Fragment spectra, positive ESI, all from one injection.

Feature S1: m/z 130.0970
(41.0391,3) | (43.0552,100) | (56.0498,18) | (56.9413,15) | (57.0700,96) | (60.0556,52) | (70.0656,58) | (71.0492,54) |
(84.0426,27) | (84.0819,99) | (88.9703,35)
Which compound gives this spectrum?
Likely formula C5H11N3O ([M+H]+, ion C5H12N3O+). Retention time: 53.4 min.
Peak formulas, by exact mass: m/z 71.0492 C4H7O+ (CH5N3 lost); m/z 70.0656 C4H8N+ (CH4N2O lost); m/z 57.0700 C4H9+ (CH3N3O lost); m/z 56.0498 C3H6N+ (C2H6N2O lost); m/z 43.0552 C3H7+ (C2H5N3O lost)
Candidates, with the chance of each: 0.17 4-guanidinobutanal, N=C(N)NCCCC=O as [M+H]+; 0.11 1-(diaminomethylidene)pyrrolidin-1-ium-2-ol, NC(N)=[N+]1CCCC1O as [M+H]+; 0.72 something else

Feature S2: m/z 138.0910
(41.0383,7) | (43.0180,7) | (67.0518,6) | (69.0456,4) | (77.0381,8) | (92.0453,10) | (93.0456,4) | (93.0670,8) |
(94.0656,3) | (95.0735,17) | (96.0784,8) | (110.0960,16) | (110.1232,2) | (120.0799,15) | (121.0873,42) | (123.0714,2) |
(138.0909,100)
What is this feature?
Likely formula C8H11NO ([M+H]+, ion C8H12NO+). Retention time: 53.5 min.
Peak formulas, by exact mass: m/z 138.0909 C8H12NO+ (precursor); m/z 121.0873 C8H11N+•; m/z 120.0799 C8H10N+ (H2O lost); m/z 110.0960 C7H12N+ (CO lost); m/z 94.0656 C6H8N+ (C2H4O lost); m/z 77.0381 C6H5+ (C2H7NO lost); m/z 43.0180 C2H3O+ (C6H9N lost); m/z 41.0383 C3H5+ (C5H7NO lost)
Candidates, with the chance of each: 0.25 2,4,6-Trimethylpyridine 1-oxide, Cc1cc(C)[n+]([O-])c(C)c1 as [M+H]+; 0.13 1-hydroxy-2,4,5-trimethylpyridin-1-ium, Cc1cc(C)[n+](O)cc1C as [M]+; 0.09 1-hydroxy-2,3,6-trimethylpyridin-1-ium, Cc1ccc(C)[n+](O)c1C as [M]+; 0.07 1-hydroxy-2,3,4-trimethylpyridin-1-ium, Cc1cc[n+](O)c(C)c1C as [M]+; 0.04 2,3,5-trimethyl-1-oxidopyridin-1-ium, Cc1cc(C)c(C)[n+]([O-])c1 as [M+H]+; 0.42 something else

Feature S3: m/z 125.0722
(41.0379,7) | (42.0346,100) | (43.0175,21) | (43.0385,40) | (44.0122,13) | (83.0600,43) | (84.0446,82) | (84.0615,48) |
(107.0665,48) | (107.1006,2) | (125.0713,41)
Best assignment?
Composition C6H9N2O+; not identified further. Retention time: 53.7 min.
Peak formulas, by exact mass: m/z 125.0713 C6H9N2O+ (precursor); m/z 84.0446 C4H6NO+ (C2H3N lost); m/z 83.0600 C4H7N2+ (C2H2O lost); m/z 44.0122 CH2NO+ (C5H7N lost); m/z 43.0175 C2H3O+ (C4H6N2 lost); m/z 42.0346 C2H4N+ (C4H5NO lost); m/z 41.0379 C3H5+ (C3H4N2O lost)

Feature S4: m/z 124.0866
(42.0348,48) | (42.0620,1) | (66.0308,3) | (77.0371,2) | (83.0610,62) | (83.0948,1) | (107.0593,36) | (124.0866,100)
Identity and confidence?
Composition C6H10N3+; not identified further. Retention time: 53.3 min.
Peak formulas, by exact mass: m/z 124.0866 C6H10N3+ (precursor); m/z 107.0593 C6H7N2+ (NH3 lost); m/z 83.0610 C4H7N2+ (C2H3N lost); m/z 42.0348 C2H4N+ (C4H6N2 lost)

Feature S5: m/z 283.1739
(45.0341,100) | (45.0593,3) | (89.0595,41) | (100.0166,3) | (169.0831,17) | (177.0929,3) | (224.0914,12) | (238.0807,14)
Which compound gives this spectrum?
C12H26O7, seen as [M+H]+; assigned to Hexaethylene glycol, OCCOCCOCCOCCOCCOCCO. Likely class: Organooxygen compounds. Retention time: 53.8 min.
Peak formulas, by exact mass: m/z 89.0595 C4H9O2+; m/z 45.0341 C2H5O+
Candidates for C12H26O7 [M+H]+, with the chance of each: 0.92 Hexaethylene glycol, OCCOCCOCCOCCOCCOCCO; 0.08 something else

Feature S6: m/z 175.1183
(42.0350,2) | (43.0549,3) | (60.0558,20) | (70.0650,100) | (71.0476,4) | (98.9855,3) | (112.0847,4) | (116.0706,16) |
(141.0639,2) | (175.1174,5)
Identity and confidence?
[M+H]+ of Arginine (C6H14N4O2); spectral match. N=C(N)NCCCC(N)C(=O)O. Retention time: 53.6 min.
Peak formulas, by exact mass: m/z 175.1174 C6H15N4O2+ (precursor); m/z 116.0706 C5H10NO2+ (CH5N3 lost); m/z 70.0650 C4H8N+

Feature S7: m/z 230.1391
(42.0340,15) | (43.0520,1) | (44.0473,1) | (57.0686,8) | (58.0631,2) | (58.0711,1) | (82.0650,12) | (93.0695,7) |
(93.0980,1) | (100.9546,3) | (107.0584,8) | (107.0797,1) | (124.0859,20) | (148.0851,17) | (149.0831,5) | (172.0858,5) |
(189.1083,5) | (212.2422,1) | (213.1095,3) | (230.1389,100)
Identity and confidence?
Composition C12H16N5+; not identified further. Retention time: 53.2 min.
Peak formulas, by exact mass: m/z 230.1389 C12H16N5+ (precursor); m/z 172.0858 C10H10N3+ (C2H6N2 lost); m/z 149.0831 C7H9N4+ (C5H7N lost); m/z 124.0859 C6H10N3+; m/z 93.0695 C7H9+; m/z 82.0650 C5H8N+; m/z 57.0686 C4H9+; m/z 42.0340 C2H4N+

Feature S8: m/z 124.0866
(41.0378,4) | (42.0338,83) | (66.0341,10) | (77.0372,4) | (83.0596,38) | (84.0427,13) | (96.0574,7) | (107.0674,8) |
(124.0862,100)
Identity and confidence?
Composition C6H10N3+; not identified further. Retention time: 53.3 min.
Peak formulas, by exact mass: m/z 124.0862 C6H10N3+ (precursor); m/z 83.0596 C4H7N2+ (C2H3N lost); m/z 66.0341 C4H4N+ (C2H6N2 lost); m/z 42.0338 C2H4N+ (C4H6N2 lost); m/z 41.0378 C3H5+ (C3H5N3 lost)

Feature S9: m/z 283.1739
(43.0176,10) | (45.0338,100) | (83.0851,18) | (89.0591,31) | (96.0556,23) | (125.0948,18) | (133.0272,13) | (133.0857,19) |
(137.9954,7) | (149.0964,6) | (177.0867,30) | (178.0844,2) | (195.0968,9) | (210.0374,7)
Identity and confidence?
C12H26O7, seen as [M+H]+; assigned to Hexaethylene glycol, OCCOCCOCCOCCOCCOCCO. Likely class: Organooxygen compounds. Retention time: 53.2 min.
Peak formulas, by exact mass: m/z 149.0964 C10H13O+; m/z 133.0857 C6H13O3+; m/z 125.0948 C8H13O+; m/z 89.0591 C4H9O2+; m/z 83.0851 C6H11+; m/z 45.0338 C2H5O+; m/z 43.0176 C2H3O+
Candidates for C12H26O7 [M+H]+, with the chance of each: 0.90 Hexaethylene glycol, OCCOCCOCCOCCOCCOCCO; 0.10 something else

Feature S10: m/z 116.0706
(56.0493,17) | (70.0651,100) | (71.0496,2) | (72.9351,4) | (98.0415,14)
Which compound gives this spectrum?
Likely formula C5H9NO2 ([M+H]+, ion C5H10NO2+). Retention time: 53.4 min.
Peak formulas, by exact mass: m/z 70.0651 C4H8N+ (CH2O2 lost); m/z 56.0493 C3H6N+ (C2H4O2 lost)
Candidates, with the chance of each: 0.06 CCC(O)C(N)C(=O)O as [M+H-H2O]+; 0.04 2-amino-3-methylbut-3-enoic acid, C=C(C)C(N)C(=O)O as [M+H]+; 0.04 Proline, O=C(O)C1CCCN1 as [M+H]+; 0.03 CC(=N)C(O)C(C)=O as [M+H]+ (in silico); 0.83 something else

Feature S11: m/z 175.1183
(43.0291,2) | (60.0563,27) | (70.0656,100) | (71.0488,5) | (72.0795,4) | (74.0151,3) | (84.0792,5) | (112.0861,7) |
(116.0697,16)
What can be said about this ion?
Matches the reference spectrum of Arginine. Formula C6H14N4O2, ion [M+H]+, structure N=C(N)NCCCC(N)C(=O)O. Retention time: 53.7 min.
Peak formulas, by exact mass: m/z 116.0697 C5H10NO2+ (CH5N3 lost); m/z 112.0861 C5H10N3+ (CH5NO2 lost); m/z 72.0795 C4H10N+; m/z 71.0488 C4H7O+; m/z 70.0656 C4H8N+

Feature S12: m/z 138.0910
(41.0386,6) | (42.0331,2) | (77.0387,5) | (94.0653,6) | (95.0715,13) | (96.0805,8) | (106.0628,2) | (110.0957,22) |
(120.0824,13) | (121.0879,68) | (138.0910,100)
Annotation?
Likely formula C8H11NO ([M+H]+, ion C8H12NO+). Retention time: 53.5 min.
Peak formulas, by exact mass: m/z 138.0910 C8H12NO+ (precursor); m/z 121.0879 C8H11N+•; m/z 110.0957 C7H12N+ (CO lost); m/z 96.0805 C6H10N+ (C2H2O lost); m/z 94.0653 C6H8N+ (C2H4O lost); m/z 77.0387 C6H5+ (C2H7NO lost); m/z 41.0386 C3H5+ (C5H7NO lost)
Candidates, with the chance of each: 0.25 2,4,6-Trimethylpyridine 1-oxide, Cc1cc(C)[n+]([O-])c(C)c1 as [M+H]+; 0.13 1-hydroxy-2,4,5-trimethylpyridin-1-ium, Cc1cc(C)[n+](O)cc1C as [M]+; 0.09 1-hydroxy-2,3,6-trimethylpyridin-1-ium, Cc1ccc(C)[n+](O)c1C as [M]+; 0.07 1-hydroxy-2,3,4-trimethylpyridin-1-ium, Cc1cc[n+](O)c(C)c1C as [M]+; 0.04 2,3,5-trimethyl-1-oxidopyridin-1-ium, Cc1cc(C)c(C)[n+]([O-])c1 as [M+H]+; 0.42 something else

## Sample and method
Species: Homo sapiens
Mass spectrometer: 6545 Q-TOF LC/MS
Study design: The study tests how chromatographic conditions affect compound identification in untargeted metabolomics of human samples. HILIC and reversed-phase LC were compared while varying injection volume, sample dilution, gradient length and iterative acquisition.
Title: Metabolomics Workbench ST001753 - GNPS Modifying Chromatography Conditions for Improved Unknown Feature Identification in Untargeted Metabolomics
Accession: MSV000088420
